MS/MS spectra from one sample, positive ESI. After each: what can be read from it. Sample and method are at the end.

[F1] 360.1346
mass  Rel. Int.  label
74.097  9
118.065  9  C8H8N+
130.065  5  C9H8N+
144.044  6  C9H6NO+
157.076  11  C10H9N2+
158.060  11  C10H8NO+
175.087  37  C10H11N2O+
186.055  100  C11H8NO2+
195.149  5
197.070  4  C12H9N2O+
273.159  4
Ion formula C21H18N3O3+; adduct and structure open. (p = 0.98). Eluted at 3.6 min.

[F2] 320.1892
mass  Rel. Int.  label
56.050  49  C3H6N+
74.024  61  C2H4NO2+
75.027  31  C3H7S+
102.055  11  C4H8NO2+
149.027  22  C5H9O3S+
166.053  79  C5H12NO3S+
180.175  5  C12H22N+
210.185  33  C13H24NO+
256.191  100  C14H26NO3+
274.105  8
C15H30NO4S+; most likely C15H29NO4S as [M+H]+. No structure assigned. Class: Carboxylic acids and derivatives. (p = 0.95). Eluted at 3.6 min.
Possible structures for C15H29NO4S [M+H]+ (probability): 2-(decanoylamino)-4-methylsulfinylbutanoic acid, CCCCCCCCCC(=O)NC(CCS(C)=O)C(=O)O (in silico): 0.12; not listed: 0.88

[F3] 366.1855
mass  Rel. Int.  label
74.097  9  C4H12N+
93.070  9  C7H9+
121.065  100  C8H9O+
246.128  94  C18H16N+
308.123  24
366.185  93  C26H24NO+ precursor
Best ion formula, uncertain: C26H24NO+. (p = 0.57). Eluted at 3.6 min.

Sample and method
Organism: Bacillus subtilis
Sample: treatment: sulfamethoxazole
Project: ChemProp2-Xenobiotic Metabolism
